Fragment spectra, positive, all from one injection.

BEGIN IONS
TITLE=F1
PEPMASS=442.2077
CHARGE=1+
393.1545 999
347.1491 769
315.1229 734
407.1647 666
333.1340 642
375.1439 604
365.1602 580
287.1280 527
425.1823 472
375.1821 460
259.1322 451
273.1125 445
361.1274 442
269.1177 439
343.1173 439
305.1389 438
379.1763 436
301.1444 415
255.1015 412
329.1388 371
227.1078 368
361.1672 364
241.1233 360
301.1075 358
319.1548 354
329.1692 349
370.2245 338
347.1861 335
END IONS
Ion formula C21H32NO9+; adduct and structure open. (p = 1.00). RT = 7.6 min.
Assigned peaks: 227.1078 = C15H15O2+ | 241.1233 = C16H17O2+ | 259.1322 = C16H19O3+ (loss of C5H13NO6) | 301.1444 = C18H21O4+ (loss of C3H11NO5) | 305.1389 = C17H21O5+ (loss of C4H11NO4) | 315.1229 = C18H19O5+ (loss of C3H13NO4) | 319.1548 = C18H23O5+ (loss of C3H9NO4) | 329.1388 = C19H21O5+ (loss of C2H11NO4) | 333.1340 = C18H21O6+ (loss of C3H11NO3) | 343.1173 = C19H19O6+ (loss of C2H13NO3) | 347.1491 = C19H23O6+ (loss of C2H9NO3) | 347.1861 = C20H27O5+ (loss of CH5NO4) | 365.1602 = C19H25O7+ (loss of C2H7NO2) | 375.1439 = C20H23O7+ (loss of CH9NO2) | 379.1763 = C20H27O7+ (loss of CH5NO2) | 393.1545 = C20H25O8+ (loss of CH7NO) | 425.1823 = C21H29O9+ (loss of NH3)

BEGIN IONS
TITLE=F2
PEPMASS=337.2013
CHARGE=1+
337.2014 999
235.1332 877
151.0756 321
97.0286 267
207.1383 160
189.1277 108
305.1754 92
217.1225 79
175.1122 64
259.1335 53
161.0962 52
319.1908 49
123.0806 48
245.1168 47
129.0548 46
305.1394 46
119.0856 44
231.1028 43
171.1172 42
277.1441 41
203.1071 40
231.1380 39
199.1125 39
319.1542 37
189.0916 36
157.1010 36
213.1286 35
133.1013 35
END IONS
Ion formula C19H29O5+; adduct and structure open. (p = 0.99). RT = 7.6 min.
Assigned peaks: 97.0286 = C5H5O2+ | 119.0856 = C9H11+ | 123.0806 = C8H11O+ | 129.0548 = C6H9O3+ | 151.0756 = C9H11O2+ (loss of C10H18O3) | 157.1010 = C12H13+ (loss of C7H16O5) | 161.0962 = C11H13O+ (loss of C8H16O4) | 171.1172 = C13H15+ (loss of C6H14O5) | 175.1122 = C12H15O+ (loss of C7H14O4) | 189.0916 = C12H13O2+ (loss of C7H16O3) | 189.1277 = C13H17O+ (loss of C6H12O4) | 203.1071 = C13H15O2+ (loss of C6H14O3) | 207.1383 = C13H19O2+ (loss of C6H10O3) | 217.1225 = C14H17O2+ (loss of C5H12O3) | 231.1380 = C15H19O2+ (loss of C4H10O3) | 235.1332 = C14H19O3+ (loss of C5H10O2) | 259.1335 = C16H19O3+ (loss of C3H10O2) | 277.1441 = C16H21O4+ (loss of C3H8O) | 305.1754 = C18H25O4+ (loss of CH4O) | 319.1908 = C19H27O4+ (loss of H2O) | 337.2014 = C19H29O5+ (precursor)

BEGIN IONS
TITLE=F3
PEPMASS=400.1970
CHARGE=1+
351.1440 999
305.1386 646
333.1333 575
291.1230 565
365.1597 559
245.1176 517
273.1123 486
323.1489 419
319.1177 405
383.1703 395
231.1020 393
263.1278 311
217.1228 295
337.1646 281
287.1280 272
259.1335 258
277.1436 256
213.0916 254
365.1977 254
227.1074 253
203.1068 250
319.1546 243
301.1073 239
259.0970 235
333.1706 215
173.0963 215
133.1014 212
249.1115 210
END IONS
Likely formula C19H26O8 ([M+NH4]+, ion C19H30NO8+). (p = 0.97). RT = 7.6 min.
Assigned peaks: 133.1014 = C10H13+ | 173.0963 = C12H13O+ | 203.1068 = C13H15O2+ (loss of C6H15NO6) | 213.0916 = C14H13O2+ (loss of C5H17NO6) | 217.1228 = C14H17O2+ (loss of C5H13NO6) | 249.1115 = C14H17O4+ (loss of C5H13NO4) | 259.1335 = C16H19O3+ (loss of C3H11NO5) | 263.1278 = C15H19O4+ (loss of C4H11NO4) | 273.1123 = C16H17O4+ (loss of C3H13NO4) | 277.1436 = C16H21O4+ (loss of C3H9NO4) | 287.1280 = C17H19O4+ (loss of C2H11NO4) | 291.1230 = C16H19O5+ (loss of C3H11NO3) | 301.1073 = C17H17O5+ (loss of C2H13NO3) | 305.1386 = C17H21O5+ (loss of C2H9NO3) | 319.1177 = C17H19O6+ (loss of C2H11NO2) | 319.1546 = C18H23O5+ (loss of CH7NO3) | 323.1489 = C17H23O6+ (loss of C2H7NO2) | 333.1333 = C18H21O6+ (loss of CH9NO2) | 337.1646 = C18H25O6+ (loss of CH5NO2) | 351.1440 = C18H23O7+ (loss of CH7NO) | 365.1597 = C19H25O7+ (loss of H2O + NH3) | 383.1703 = C19H27O8+ (loss of NH3)

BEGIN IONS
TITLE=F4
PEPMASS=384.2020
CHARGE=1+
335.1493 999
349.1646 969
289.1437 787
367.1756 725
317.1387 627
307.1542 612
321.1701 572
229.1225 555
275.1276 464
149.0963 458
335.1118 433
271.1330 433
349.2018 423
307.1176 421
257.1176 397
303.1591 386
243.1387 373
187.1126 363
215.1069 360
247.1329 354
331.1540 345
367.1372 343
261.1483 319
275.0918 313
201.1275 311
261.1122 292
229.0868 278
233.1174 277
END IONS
Likely formula C19H26O7 ([M+NH4]+, ion C19H30NO7+). (p = 0.98). RT = 7.6 min.
Assigned peaks: 149.0963 = C10H13O+ | 187.1126 = C13H15O+ (loss of C6H15NO6) | 201.1275 = C14H17O+ (loss of C5H13NO6) | 233.1174 = C14H17O3+ (loss of C5H13NO4) | 243.1387 = C16H19O2+ (loss of C3H11NO5) | 247.1329 = C15H19O3+ (loss of C4H11NO4) | 257.1176 = C16H17O3+ (loss of C3H13NO4) | 261.1483 = C16H21O3+ (loss of C3H9NO4) | 271.1330 = C17H19O3+ (loss of C2H11NO4) | 275.1276 = C16H19O4+ (loss of C3H11NO3) | 289.1437 = C17H21O4+ (loss of C2H9NO3) | 303.1591 = C18H23O4+ (loss of CH7NO3) | 307.1176 = C16H19O6+ (loss of C3H11NO) | 307.1542 = C17H23O5+ (loss of C2H7NO2) | 317.1387 = C18H21O5+ (loss of CH9NO2) | 321.1701 = C18H25O5+ (loss of CH5NO2) | 331.1540 = C19H23O5+ (loss of 2 H2O + NH3) | 335.1493 = C18H23O6+ (loss of CH7NO) | 349.1646 = C19H25O6+ (loss of H2O + NH3) | 367.1756 = C19H27O7+ (loss of NH3)

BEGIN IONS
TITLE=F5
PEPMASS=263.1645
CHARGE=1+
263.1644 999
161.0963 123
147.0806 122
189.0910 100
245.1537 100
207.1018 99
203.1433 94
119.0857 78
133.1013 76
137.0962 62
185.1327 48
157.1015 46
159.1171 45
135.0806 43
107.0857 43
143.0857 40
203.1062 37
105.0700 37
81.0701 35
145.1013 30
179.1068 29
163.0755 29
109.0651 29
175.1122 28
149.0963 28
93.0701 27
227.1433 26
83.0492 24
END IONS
Ion formula C16H23O3+; adduct and structure open. (p = 1.00). RT = 7.6 min.
Assigned peaks: 81.0701 = C6H9+ (loss of C10H14O3) | 83.0492 = C5H7O+ (loss of C11H16O2) | 93.0701 = C7H9+ (loss of C9H14O3) | 105.0700 = C8H9+ (loss of C8H14O3) | 107.0857 = C8H11+ (loss of C8H12O3) | 109.0651 = C7H9O+ (loss of C9H14O2) | 119.0857 = C9H11+ (loss of C7H12O3) | 133.1013 = C10H13+ (loss of C6H10O3) | 135.0806 = C9H11O+ (loss of C7H12O2) | 137.0962 = C9H13O+ (loss of C7H10O2) | 143.0857 = C11H11+ (loss of C5H12O3) | 145.1013 = C11H13+ (loss of C5H10O3) | 147.0806 = C10H11O+ (loss of C6H12O2) | 149.0963 = C10H13O+ (loss of C6H10O2) | 157.1015 = C12H13+ (loss of C4H10O3) | 159.1171 = C12H15+ (loss of C4H8O3) | 161.0963 = C11H13O+ (loss of C5H10O2) | 163.0755 = C10H11O2+ (loss of C6H12O) | 175.1122 = C12H15O+ (loss of C4H8O2) | 179.1068 = C11H15O2+ (loss of C5H8O) | 185.1327 = C14H17+ (loss of C2H6O3) | 189.0910 = C12H13O2+ (loss of C4H10O) | 203.1062 = C13H15O2+ (loss of C3H8O) | 203.1433 = C14H19O+ (loss of C2H4O2) | 207.1018 = C12H15O3+ (loss of C4H8) | 227.1433 = C16H19O+ (loss of 2 H2O) | 245.1537 = C16H21O2+ (loss of H2O) | 263.1644 = C16H23O3+ (precursor)

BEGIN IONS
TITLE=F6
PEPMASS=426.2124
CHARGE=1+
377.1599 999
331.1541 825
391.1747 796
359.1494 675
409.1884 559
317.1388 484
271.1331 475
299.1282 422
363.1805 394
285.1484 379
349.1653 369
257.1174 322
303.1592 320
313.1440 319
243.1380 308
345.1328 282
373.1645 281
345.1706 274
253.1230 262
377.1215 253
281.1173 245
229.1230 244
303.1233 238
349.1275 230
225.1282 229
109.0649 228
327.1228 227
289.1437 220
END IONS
Likely formula C21H28O8 ([M+NH4]+, ion C21H32NO8+). (p = 0.96). RT = 7.6 min.
Assigned peaks: 109.0649 = C7H9O+ | 225.1282 = C16H17O+ | 229.1230 = C15H17O2+ (loss of C6H15NO6) | 243.1380 = C16H19O2+ (loss of C5H13NO6) | 281.1173 = C18H17O3+ (loss of C3H15NO5) | 285.1484 = C18H21O3+ (loss of C3H11NO5) | 289.1437 = C17H21O4+ (loss of C4H11NO4) | 299.1282 = C18H19O4+ (loss of C3H13NO4) | 303.1592 = C18H23O4+ (loss of C3H9NO4) | 313.1440 = C19H21O4+ (loss of C2H11NO4) | 317.1388 = C18H21O5+ (loss of C3H11NO3) | 327.1228 = C19H19O5+ (loss of C2H13NO3) | 331.1541 = C19H23O5+ (loss of C2H9NO3) | 345.1328 = C19H21O6+ (loss of C2H11NO2) | 345.1706 = C20H25O5+ (loss of CH7NO3) | 349.1653 = C19H25O6+ (loss of C2H7NO2) | 359.1494 = C20H23O6+ (loss of CH9NO2) | 363.1805 = C20H27O6+ (loss of CH5NO2) | 373.1645 = C21H25O6+ (loss of 2 H2O + NH3) | 377.1599 = C20H25O7+ (loss of CH7NO) | 391.1747 = C21H27O7+ (loss of H2O + NH3)

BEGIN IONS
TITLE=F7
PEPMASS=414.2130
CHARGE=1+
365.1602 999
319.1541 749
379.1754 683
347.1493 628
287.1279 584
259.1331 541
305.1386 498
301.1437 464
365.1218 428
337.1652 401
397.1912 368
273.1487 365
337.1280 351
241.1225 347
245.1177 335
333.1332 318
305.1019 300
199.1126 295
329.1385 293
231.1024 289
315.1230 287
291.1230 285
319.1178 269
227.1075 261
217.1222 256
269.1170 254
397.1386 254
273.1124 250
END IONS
Likely formula C20H28O8 ([M+NH4]+, ion C20H32NO8+). (p = 0.97). RT = 7.6 min.
Assigned peaks: 199.1126 = C14H15O+ | 217.1222 = C14H17O2+ (loss of C6H15NO6) | 227.1075 = C15H15O2+ (loss of C5H17NO6) | 269.1170 = C17H17O3+ (loss of C3H15NO5) | 273.1487 = C17H21O3+ (loss of C3H11NO5) | 287.1279 = C17H19O4+ (loss of C3H13NO4) | 301.1437 = C18H21O4+ (loss of C2H11NO4) | 305.1386 = C17H21O5+ (loss of C3H11NO3) | 315.1230 = C18H19O5+ (loss of C2H13NO3) | 319.1178 = C17H19O6+ (loss of C3H13NO2) | 319.1541 = C18H23O5+ (loss of C2H9NO3) | 329.1385 = C19H21O5+ (loss of CH11NO3) | 333.1332 = C18H21O6+ (loss of C2H11NO2) | 337.1280 = C17H21O7+ (loss of C3H11NO) | 337.1652 = C18H25O6+ (loss of C2H7NO2) | 347.1493 = C19H23O6+ (loss of CH9NO2) | 365.1602 = C19H25O7+ (loss of CH7NO) | 379.1754 = C20H27O7+ (loss of H2O + NH3)

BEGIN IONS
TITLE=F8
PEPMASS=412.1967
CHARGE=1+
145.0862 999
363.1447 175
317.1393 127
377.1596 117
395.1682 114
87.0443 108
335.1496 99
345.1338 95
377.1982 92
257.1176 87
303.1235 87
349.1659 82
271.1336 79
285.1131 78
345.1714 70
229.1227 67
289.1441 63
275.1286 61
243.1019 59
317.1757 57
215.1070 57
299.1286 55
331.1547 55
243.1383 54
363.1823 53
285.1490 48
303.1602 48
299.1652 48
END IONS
Likely formula C20H26O8 ([M+NH4]+, ion C20H30NO8+). (p = 0.98). RT = 7.6 min.
Assigned peaks: 87.0443 = C4H7O2+ | 145.0862 = C7H13O3+ | 215.1070 = C14H15O2+ (loss of C6H15NO6) | 229.1227 = C15H17O2+ (loss of C5H13NO6) | 243.1383 = C16H19O2+ (loss of C4H11NO6) | 271.1336 = C17H19O3+ (loss of C3H11NO5) | 275.1286 = C16H19O4+ (loss of C4H11NO4) | 285.1131 = C17H17O4+ (loss of C3H13NO4) | 285.1490 = C18H21O3+ (loss of C2H9NO5) | 289.1441 = C17H21O4+ (loss of C3H9NO4) | 299.1286 = C18H19O4+ (loss of C2H11NO4) | 299.1652 = C19H23O3+ (loss of CH7NO5) | 303.1235 = C17H19O5+ (loss of C3H11NO3) | 303.1602 = C18H23O4+ (loss of C2H7NO4) | 317.1393 = C18H21O5+ (loss of C2H9NO3) | 317.1757 = C19H25O4+ (loss of CH5NO4) | 331.1547 = C19H23O5+ (loss of CH7NO3) | 335.1496 = C18H23O6+ (loss of C2H7NO2) | 345.1338 = C19H21O6+ (loss of CH9NO2) | 349.1659 = C19H25O6+ (loss of CH5NO2) | 363.1447 = C19H23O7+ (loss of CH7NO) | 377.1596 = C20H25O7+ (loss of H2O + NH3)

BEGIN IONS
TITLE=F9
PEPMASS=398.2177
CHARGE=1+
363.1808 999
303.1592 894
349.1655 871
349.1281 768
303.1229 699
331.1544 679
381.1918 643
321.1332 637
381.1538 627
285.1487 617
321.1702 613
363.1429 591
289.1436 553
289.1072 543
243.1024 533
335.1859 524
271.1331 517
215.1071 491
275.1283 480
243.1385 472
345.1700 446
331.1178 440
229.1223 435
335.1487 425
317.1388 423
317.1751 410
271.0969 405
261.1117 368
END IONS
Likely formula C20H28O7 ([M+NH4]+, ion C20H32NO7+). (p = 0.99). RT = 7.6 min.
Assigned peaks: 215.1071 = C14H15O2+ (loss of C6H17NO5) | 271.1331 = C17H19O3+ (loss of C3H13NO4) | 285.1487 = C18H21O3+ (loss of C2H11NO4) | 289.1436 = C17H21O4+ (loss of C3H11NO3) | 303.1229 = C17H19O5+ (loss of C3H13NO2) | 303.1592 = C18H23O4+ (loss of C2H9NO3) | 317.1388 = C18H21O5+ (loss of C2H11NO2) | 317.1751 = C19H25O4+ (loss of CH7NO3) | 321.1332 = C17H21O6+ (loss of C3H11NO) | 321.1702 = C18H25O5+ (loss of C2H7NO2) | 331.1544 = C19H23O5+ (loss of CH9NO2) | 335.1487 = C18H23O6+ (loss of C2H9NO) | 335.1859 = C19H27O5+ (loss of CH5NO2) | 345.1700 = C20H25O5+ (loss of 2 H2O + NH3) | 349.1655 = C19H25O6+ (loss of CH7NO) | 363.1808 = C20H27O6+ (loss of H2O + NH3) | 381.1918 = C20H29O7+ (loss of NH3)

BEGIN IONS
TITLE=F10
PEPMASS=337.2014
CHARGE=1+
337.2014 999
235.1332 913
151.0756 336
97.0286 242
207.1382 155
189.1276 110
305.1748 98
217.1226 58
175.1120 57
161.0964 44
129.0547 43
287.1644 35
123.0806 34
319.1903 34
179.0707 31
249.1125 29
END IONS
Ion formula C19H29O5+; adduct and structure open. (p = 1.00). RT = 7.7 min.
Assigned peaks: 97.0286 = C5H5O2+ | 129.0547 = C6H9O3+ | 151.0756 = C9H11O2+ (loss of C10H18O3) | 161.0964 = C11H13O+ (loss of C8H16O4) | 175.1120 = C12H15O+ (loss of C7H14O4) | 189.1276 = C13H17O+ (loss of C6H12O4) | 207.1382 = C13H19O2+ (loss of C6H10O3) | 217.1226 = C14H17O2+ (loss of C5H12O3) | 235.1332 = C14H19O3+ (loss of C5H10O2) | 305.1748 = C18H25O4+ (loss of CH4O) | 337.2014 = C19H29O5+ (precursor)

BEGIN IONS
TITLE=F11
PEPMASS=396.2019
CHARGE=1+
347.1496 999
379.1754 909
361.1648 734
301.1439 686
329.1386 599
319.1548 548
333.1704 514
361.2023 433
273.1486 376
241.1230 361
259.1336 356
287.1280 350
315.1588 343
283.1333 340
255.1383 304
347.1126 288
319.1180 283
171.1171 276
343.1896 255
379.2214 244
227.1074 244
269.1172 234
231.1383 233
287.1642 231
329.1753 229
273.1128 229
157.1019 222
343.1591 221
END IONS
Likely formula C20H26O7 ([M+NH4]+, ion C20H30NO7+). (p = 0.97). RT = 7.7 min.
Assigned peaks: 157.1019 = C12H13+ | 171.1171 = C13H15+ | 231.1383 = C15H19O2+ (loss of C5H11NO5) | 255.1383 = C17H19O2+ (loss of C3H11NO5) | 259.1336 = C16H19O3+ (loss of C4H11NO4) | 269.1172 = C17H17O3+ (loss of C3H13NO4) | 273.1486 = C17H21O3+ (loss of C3H9NO4) | 283.1333 = C18H19O3+ (loss of C2H11NO4) | 287.1280 = C17H19O4+ (loss of C3H11NO3) | 287.1642 = C18H23O3+ (loss of C2H7NO4) | 301.1439 = C18H21O4+ (loss of C2H9NO3) | 315.1588 = C19H23O4+ (loss of CH7NO3) | 319.1180 = C17H19O6+ (loss of C3H11NO) | 319.1548 = C18H23O5+ (loss of C2H7NO2) | 329.1386 = C19H21O5+ (loss of CH9NO2) | 333.1704 = C19H25O5+ (loss of CH5NO2) | 347.1496 = C19H23O6+ (loss of CH7NO) | 361.1648 = C20H25O6+ (loss of H2O + NH3) | 379.1754 = C20H27O7+ (loss of NH3)

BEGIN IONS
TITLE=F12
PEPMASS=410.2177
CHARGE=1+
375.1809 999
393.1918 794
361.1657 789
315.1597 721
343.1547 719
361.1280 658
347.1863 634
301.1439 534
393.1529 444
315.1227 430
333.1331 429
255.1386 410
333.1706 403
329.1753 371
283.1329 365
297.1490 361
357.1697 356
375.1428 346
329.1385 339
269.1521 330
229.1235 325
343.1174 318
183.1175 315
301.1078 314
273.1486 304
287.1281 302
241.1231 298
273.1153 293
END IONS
Likely formula C21H28O7 ([M+NH4]+, ion C21H32NO7+). (p = 0.98). RT = 7.7 min.
Assigned peaks: 183.1175 = C14H15+ | 229.1235 = C15H17O2+ (loss of C6H15NO5) | 273.1486 = C17H21O3+ (loss of C4H11NO4) | 283.1329 = C18H19O3+ (loss of C3H13NO4) | 297.1490 = C19H21O3+ (loss of C2H11NO4) | 301.1439 = C18H21O4+ (loss of C3H11NO3) | 315.1227 = C18H19O5+ (loss of C3H13NO2) | 315.1597 = C19H23O4+ (loss of C2H9NO3) | 329.1385 = C19H21O5+ (loss of C2H11NO2) | 329.1753 = C20H25O4+ (loss of CH7NO3) | 333.1331 = C18H21O6+ (loss of C3H11NO) | 333.1706 = C19H25O5+ (loss of C2H7NO2) | 343.1547 = C20H23O5+ (loss of CH9NO2) | 347.1863 = C20H27O5+ (loss of CH5NO2) | 357.1697 = C21H25O5+ (loss of 2 H2O + NH3) | 361.1657 = C20H25O6+ (loss of CH7NO) | 375.1809 = C21H27O6+ (loss of H2O + NH3) | 393.1918 = C21H29O7+ (loss of NH3)

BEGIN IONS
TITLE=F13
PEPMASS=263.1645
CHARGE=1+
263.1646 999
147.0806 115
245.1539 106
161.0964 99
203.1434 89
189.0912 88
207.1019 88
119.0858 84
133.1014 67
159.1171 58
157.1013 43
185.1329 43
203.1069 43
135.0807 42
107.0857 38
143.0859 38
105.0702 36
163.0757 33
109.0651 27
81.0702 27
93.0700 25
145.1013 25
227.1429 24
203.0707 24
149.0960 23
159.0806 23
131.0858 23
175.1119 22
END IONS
Ion formula C16H23O3+; adduct and structure open. (p = 1.00). RT = 7.7 min.
Assigned peaks: 81.0702 = C6H9+ (loss of C10H14O3) | 93.0700 = C7H9+ (loss of C9H14O3) | 105.0702 = C8H9+ (loss of C8H14O3) | 107.0857 = C8H11+ (loss of C8H12O3) | 109.0651 = C7H9O+ (loss of C9H14O2) | 119.0858 = C9H11+ (loss of C7H12O3) | 131.0858 = C10H11+ (loss of C6H12O3) | 133.1014 = C10H13+ (loss of C6H10O3) | 135.0807 = C9H11O+ (loss of C7H12O2) | 143.0859 = C11H11+ (loss of C5H12O3) | 145.1013 = C11H13+ (loss of C5H10O3) | 147.0806 = C10H11O+ (loss of C6H12O2) | 149.0960 = C10H13O+ (loss of C6H10O2) | 157.1013 = C12H13+ (loss of C4H10O3) | 159.0806 = C11H11O+ (loss of C5H12O2) | 159.1171 = C12H15+ (loss of C4H8O3) | 161.0964 = C11H13O+ (loss of C5H10O2) | 163.0757 = C10H11O2+ (loss of C6H12O) | 175.1119 = C12H15O+ (loss of C4H8O2) | 185.1329 = C14H17+ (loss of C2H6O3) | 189.0912 = C12H13O2+ (loss of C4H10O) | 203.1069 = C13H15O2+ (loss of C3H8O) | 203.1434 = C14H19O+ (loss of C2H4O2) | 207.1019 = C12H15O3+ (loss of C4H8) | 227.1429 = C16H19O+ (loss of 2 H2O) | 245.1539 = C16H21O2+ (loss of H2O) | 263.1646 = C16H23O3+ (precursor)

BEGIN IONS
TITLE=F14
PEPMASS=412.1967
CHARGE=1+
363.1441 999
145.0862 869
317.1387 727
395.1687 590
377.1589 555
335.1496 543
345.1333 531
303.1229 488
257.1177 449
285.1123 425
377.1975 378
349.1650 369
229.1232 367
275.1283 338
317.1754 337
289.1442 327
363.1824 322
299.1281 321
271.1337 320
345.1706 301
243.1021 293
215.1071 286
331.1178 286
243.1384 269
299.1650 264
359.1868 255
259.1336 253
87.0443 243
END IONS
Likely formula C20H26O8 ([M+NH4]+, ion C20H30NO8+). (p = 0.98). RT = 7.7 min.
Assigned peaks: 87.0443 = C4H7O2+ | 145.0862 = C7H13O3+ | 215.1071 = C14H15O2+ (loss of C6H15NO6) | 229.1232 = C15H17O2+ (loss of C5H13NO6) | 243.1384 = C16H19O2+ (loss of C4H11NO6) | 259.1336 = C16H19O3+ (loss of C4H11NO5) | 271.1337 = C17H19O3+ (loss of C3H11NO5) | 275.1283 = C16H19O4+ (loss of C4H11NO4) | 285.1123 = C17H17O4+ (loss of C3H13NO4) | 289.1442 = C17H21O4+ (loss of C3H9NO4) | 299.1281 = C18H19O4+ (loss of C2H11NO4) | 299.1650 = C19H23O3+ (loss of CH7NO5) | 303.1229 = C17H19O5+ (loss of C3H11NO3) | 317.1387 = C18H21O5+ (loss of C2H9NO3) | 317.1754 = C19H25O4+ (loss of CH5NO4) | 331.1178 = C18H19O6+ (loss of C2H11NO2) | 335.1496 = C18H23O6+ (loss of C2H7NO2) | 345.1333 = C19H21O6+ (loss of CH9NO2) | 349.1650 = C19H25O6+ (loss of CH5NO2) | 363.1441 = C19H23O7+ (loss of CH7NO) | 377.1589 = C20H25O7+ (loss of H2O + NH3)

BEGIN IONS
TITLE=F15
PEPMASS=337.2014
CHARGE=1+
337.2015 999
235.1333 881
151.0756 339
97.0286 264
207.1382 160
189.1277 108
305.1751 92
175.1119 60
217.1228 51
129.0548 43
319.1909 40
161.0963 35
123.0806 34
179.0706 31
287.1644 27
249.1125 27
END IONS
Likely formula C19H28O5 ([M+H]+, ion C19H29O5+). (p = 0.83). RT = 7.8 min.
Assigned peaks: 97.0286 = C5H5O2+ | 129.0548 = C6H9O3+ | 151.0756 = C9H11O2+ (loss of C10H18O3) | 175.1119 = C12H15O+ (loss of C7H14O4) | 189.1277 = C13H17O+ (loss of C6H12O4) | 207.1382 = C13H19O2+ (loss of C6H10O3) | 217.1228 = C14H17O2+ (loss of C5H12O3) | 235.1333 = C14H19O3+ (loss of C5H10O2) | 305.1751 = C18H25O4+ (loss of CH4O) | 319.1909 = C19H27O4+ (loss of H2O) | 337.2015 = C19H29O5+ (precursor)

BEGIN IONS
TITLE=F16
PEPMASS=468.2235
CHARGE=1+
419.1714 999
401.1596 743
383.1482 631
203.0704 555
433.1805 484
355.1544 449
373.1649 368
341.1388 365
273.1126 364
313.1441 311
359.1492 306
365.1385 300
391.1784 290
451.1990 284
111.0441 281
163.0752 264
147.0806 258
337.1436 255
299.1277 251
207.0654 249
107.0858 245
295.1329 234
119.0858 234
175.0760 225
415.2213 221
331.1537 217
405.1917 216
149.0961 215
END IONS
Ion formula C23H34NO9+; adduct and structure open. (p = 1.00). RT = 7.8 min.
Assigned peaks: 107.0858 = C8H11+ | 111.0441 = C6H7O2+ | 119.0858 = C9H11+ | 147.0806 = C10H11O+ | 149.0961 = C10H13O+ | 163.0752 = C10H11O2+ | 175.0760 = C11H11O2+ | 203.0704 = C12H11O3+ | 207.0654 = C11H11O4+ | 273.1126 = C16H17O4+ (loss of C7H17NO5) | 331.1537 = C19H23O5+ (loss of C4H11NO4) | 337.1436 = C21H21O4+ (loss of C2H13NO5) | 341.1388 = C20H21O5+ (loss of C3H13NO4) | 355.1544 = C21H23O5+ (loss of C2H11NO4) | 359.1492 = C20H23O6+ (loss of C3H11NO3) | 365.1385 = C22H21O5+ (loss of CH13NO4) | 373.1649 = C21H25O6+ (loss of C2H9NO3) | 401.1596 = C22H25O7+ (loss of CH9NO2) | 405.1917 = C22H29O7+ (loss of CH5NO2) | 415.2213 = C20H33NO8+• | 419.1714 = C22H27O8+ (loss of CH7NO)

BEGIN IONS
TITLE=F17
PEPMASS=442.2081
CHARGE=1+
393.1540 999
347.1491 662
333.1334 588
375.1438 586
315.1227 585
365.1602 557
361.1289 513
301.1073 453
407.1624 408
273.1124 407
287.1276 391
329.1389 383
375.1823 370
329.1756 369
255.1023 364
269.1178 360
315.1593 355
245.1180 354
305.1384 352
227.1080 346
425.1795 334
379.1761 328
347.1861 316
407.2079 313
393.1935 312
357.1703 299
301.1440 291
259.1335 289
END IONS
Likely formula C21H28O9 ([M+NH4]+, ion C21H32NO9+). (p = 0.98). RT = 7.8 min.
Assigned peaks: 245.1180 = C15H17O3+ (loss of C6H15NO6) | 259.1335 = C16H19O3+ (loss of C5H13NO6) | 301.1440 = C18H21O4+ (loss of C3H11NO5) | 305.1384 = C17H21O5+ (loss of C4H11NO4) | 315.1227 = C18H19O5+ (loss of C3H13NO4) | 315.1593 = C19H23O4+ (loss of C2H9NO5) | 329.1389 = C19H21O5+ (loss of C2H11NO4) | 329.1756 = C20H25O4+ (loss of CH7NO5) | 333.1334 = C18H21O6+ (loss of C3H11NO3) | 347.1491 = C19H23O6+ (loss of C2H9NO3) | 347.1861 = C20H27O5+ (loss of CH5NO4) | 361.1289 = C19H21O7+ (loss of C2H11NO2) | 365.1602 = C19H25O7+ (loss of C2H7NO2) | 375.1438 = C20H23O7+ (loss of CH9NO2) | 379.1761 = C20H27O7+ (loss of CH5NO2) | 393.1540 = C20H25O8+ (loss of CH7NO)

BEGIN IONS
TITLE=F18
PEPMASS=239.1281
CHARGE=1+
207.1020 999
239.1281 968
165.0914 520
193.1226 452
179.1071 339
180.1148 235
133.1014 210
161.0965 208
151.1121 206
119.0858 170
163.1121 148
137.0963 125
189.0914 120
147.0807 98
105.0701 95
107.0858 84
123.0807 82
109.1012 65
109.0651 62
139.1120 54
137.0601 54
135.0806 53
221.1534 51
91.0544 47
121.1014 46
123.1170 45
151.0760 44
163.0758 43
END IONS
Likely formula C13H18O4 ([M+H]+, ion C13H19O4+). (p = 0.96). RT = 7.8 min.
Assigned peaks: 91.0544 = C7H7+ (loss of C6H12O4) | 105.0701 = C8H9+ (loss of C5H10O4) | 107.0858 = C8H11+ (loss of C5H8O4) | 109.0651 = C7H9O+ (loss of C6H10O3) | 109.1012 = C8H13+ (loss of C5H6O4) | 119.0858 = C9H11+ (loss of C4H8O4) | 121.1014 = C9H13+ (loss of C4H6O4) | 123.0807 = C8H11O+ (loss of C5H8O3) | 123.1170 = C9H15+ (loss of C4H4O4) | 133.1014 = C10H13+ (loss of C3H6O4) | 135.0806 = C9H11O+ (loss of C4H8O3) | 137.0601 = C8H9O2+ (loss of C5H10O2) | 137.0963 = C9H13O+ (loss of C4H6O3) | 139.1120 = C9H15O+ (loss of C4H4O3) | 147.0807 = C10H11O+ (loss of C3H8O3) | 151.0760 = C9H11O2+ (loss of C4H8O2) | 151.1121 = C10H15O+ (loss of C3H4O3) | 161.0965 = C11H13O+ (loss of C2H6O3) | 163.0758 = C10H11O2+ (loss of C3H8O2) | 163.1121 = C11H15O+ (loss of C2H4O3) | 165.0914 = C10H13O2+ (loss of C3H6O2) | 179.1071 = C11H15O2+ (loss of C2H4O2) | 180.1148 = C11H16O2+• | 189.0914 = C12H13O2+ (loss of CH6O2) | 193.1226 = C12H17O2+ (loss of CH2O2) | 207.1020 = C12H15O3+ (loss of CH4O) | 239.1281 = C13H19O4+ (precursor)

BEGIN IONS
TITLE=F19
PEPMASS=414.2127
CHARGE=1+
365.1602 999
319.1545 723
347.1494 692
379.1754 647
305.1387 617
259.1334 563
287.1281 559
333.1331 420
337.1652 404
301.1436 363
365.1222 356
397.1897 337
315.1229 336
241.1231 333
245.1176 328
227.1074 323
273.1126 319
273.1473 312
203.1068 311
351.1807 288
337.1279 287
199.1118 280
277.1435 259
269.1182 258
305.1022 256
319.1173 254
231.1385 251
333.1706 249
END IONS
Likely formula C20H28O8 ([M+NH4]+, ion C20H32NO8+). (p = 0.97). RT = 7.8 min.
Assigned peaks: 199.1118 = C14H15O+ | 203.1068 = C13H15O2+ | 227.1074 = C15H15O2+ (loss of C5H17NO6) | 231.1385 = C15H19O2+ (loss of C5H13NO6) | 269.1182 = C17H17O3+ (loss of C3H15NO5) | 277.1435 = C16H21O4+ (loss of C4H11NO4) | 287.1281 = C17H19O4+ (loss of C3H13NO4) | 301.1436 = C18H21O4+ (loss of C2H11NO4) | 305.1387 = C17H21O5+ (loss of C3H11NO3) | 315.1229 = C18H19O5+ (loss of C2H13NO3) | 319.1173 = C17H19O6+ (loss of C3H13NO2) | 319.1545 = C18H23O5+ (loss of C2H9NO3) | 333.1331 = C18H21O6+ (loss of C2H11NO2) | 333.1706 = C19H25O5+ (loss of CH7NO3) | 337.1279 = C17H21O7+ (loss of C3H11NO) | 337.1652 = C18H25O6+ (loss of C2H7NO2) | 347.1494 = C19H23O6+ (loss of CH9NO2) | 351.1807 = C19H27O6+ (loss of CH5NO2) | 365.1602 = C19H25O7+ (loss of CH7NO) | 379.1754 = C20H27O7+ (loss of H2O + NH3)

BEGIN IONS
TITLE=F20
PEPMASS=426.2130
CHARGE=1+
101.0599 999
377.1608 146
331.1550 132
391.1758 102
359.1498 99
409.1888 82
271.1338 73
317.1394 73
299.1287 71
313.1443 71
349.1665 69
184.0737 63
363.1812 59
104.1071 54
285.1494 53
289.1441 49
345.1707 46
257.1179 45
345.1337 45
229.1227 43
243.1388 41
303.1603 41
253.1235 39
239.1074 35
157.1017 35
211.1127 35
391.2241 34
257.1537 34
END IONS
Likely formula C21H28O8 ([M+NH4]+, ion C21H32NO8+). (p = 0.97). RT = 7.8 min.
Assigned peaks: 101.0599 = C5H9O2+ | 229.1227 = C15H17O2+ (loss of C6H15NO6) | 243.1388 = C16H19O2+ (loss of C5H13NO6) | 285.1494 = C18H21O3+ (loss of C3H11NO5) | 289.1441 = C17H21O4+ (loss of C4H11NO4) | 299.1287 = C18H19O4+ (loss of C3H13NO4) | 303.1603 = C18H23O4+ (loss of C3H9NO4) | 313.1443 = C19H21O4+ (loss of C2H11NO4) | 317.1394 = C18H21O5+ (loss of C3H11NO3) | 331.1550 = C19H23O5+ (loss of C2H9NO3) | 345.1337 = C19H21O6+ (loss of C2H11NO2) | 345.1707 = C20H25O5+ (loss of CH7NO3) | 359.1498 = C20H23O6+ (loss of CH9NO2) | 363.1812 = C20H27O6+ (loss of CH5NO2) | 377.1608 = C20H25O7+ (loss of CH7NO) | 391.1758 = C21H27O7+ (loss of H2O + NH3)

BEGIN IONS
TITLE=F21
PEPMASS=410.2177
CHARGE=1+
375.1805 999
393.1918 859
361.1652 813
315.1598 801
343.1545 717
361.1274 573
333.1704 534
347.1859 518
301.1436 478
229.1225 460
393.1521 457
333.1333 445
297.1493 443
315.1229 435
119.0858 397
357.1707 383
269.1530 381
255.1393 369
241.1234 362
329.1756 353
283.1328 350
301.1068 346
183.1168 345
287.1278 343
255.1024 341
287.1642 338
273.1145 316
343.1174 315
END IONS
Likely formula C21H28O7 ([M+NH4]+, ion C21H32NO7+). (p = 0.98). RT = 7.8 min.
Assigned peaks: 119.0858 = C9H11+ | 183.1168 = C14H15+ | 229.1225 = C15H17O2+ (loss of C6H15NO5) | 269.1530 = C18H21O2+ (loss of C3H11NO5) | 283.1328 = C18H19O3+ (loss of C3H13NO4) | 287.1642 = C18H23O3+ (loss of C3H9NO4) | 297.1493 = C19H21O3+ (loss of C2H11NO4) | 301.1436 = C18H21O4+ (loss of C3H11NO3) | 315.1229 = C18H19O5+ (loss of C3H13NO2) | 315.1598 = C19H23O4+ (loss of C2H9NO3) | 329.1756 = C20H25O4+ (loss of CH7NO3) | 333.1333 = C18H21O6+ (loss of C3H11NO) | 333.1704 = C19H25O5+ (loss of C2H7NO2) | 343.1545 = C20H23O5+ (loss of CH9NO2) | 347.1859 = C20H27O5+ (loss of CH5NO2) | 357.1707 = C21H25O5+ (loss of 2 H2O + NH3) | 361.1652 = C20H25O6+ (loss of CH7NO) | 375.1805 = C21H27O6+ (loss of H2O + NH3) | 393.1918 = C21H29O7+ (loss of NH3)

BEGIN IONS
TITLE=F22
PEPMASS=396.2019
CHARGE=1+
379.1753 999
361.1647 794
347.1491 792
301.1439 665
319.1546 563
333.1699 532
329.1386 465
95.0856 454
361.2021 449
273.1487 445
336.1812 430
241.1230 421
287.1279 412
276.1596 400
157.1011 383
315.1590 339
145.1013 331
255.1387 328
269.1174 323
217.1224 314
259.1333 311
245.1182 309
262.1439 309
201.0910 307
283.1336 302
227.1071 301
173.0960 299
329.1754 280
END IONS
Ion formula C20H30NO7+; adduct and structure open. (p = 1.00). RT = 7.9 min.
Assigned peaks: 95.0856 = C7H11+ | 145.1013 = C11H13+ | 157.1011 = C12H13+ | 173.0960 = C12H13O+ | 201.0910 = C13H13O2+ (loss of C7H17NO5) | 217.1224 = C14H17O2+ (loss of C6H13NO5) | 245.1182 = C15H17O3+ (loss of C5H13NO4) | 255.1387 = C17H19O2+ (loss of C3H11NO5) | 259.1333 = C16H19O3+ (loss of C4H11NO4) | 262.1439 = C15H20NO3+ (loss of C5H10O4) | 269.1174 = C17H17O3+ (loss of C3H13NO4) | 273.1487 = C17H21O3+ (loss of C3H9NO4) | 276.1596 = C16H22NO3+ (loss of C4H8O4) | 283.1336 = C18H19O3+ (loss of C2H11NO4) | 287.1279 = C17H19O4+ (loss of C3H11NO3) | 301.1439 = C18H21O4+ (loss of C2H9NO3) | 315.1590 = C19H23O4+ (loss of CH7NO3) | 319.1546 = C18H23O5+ (loss of C2H7NO2) | 329.1386 = C19H21O5+ (loss of CH9NO2) | 333.1699 = C19H25O5+ (loss of CH5NO2) | 336.1812 = C18H26NO5+ (loss of C2H4O2) | 347.1491 = C19H23O6+ (loss of CH7NO) | 361.1647 = C20H25O6+ (loss of H2O + NH3) | 379.1753 = C20H27O7+ (loss of NH3)

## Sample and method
Source given for the study: Ocean Environmental Samples
Mass spectrometer: Q Exactive
This injection: method: Q Exactive
Study: 220420 EcoHABMBARI0421 EnvMetabOrbi
MassIVE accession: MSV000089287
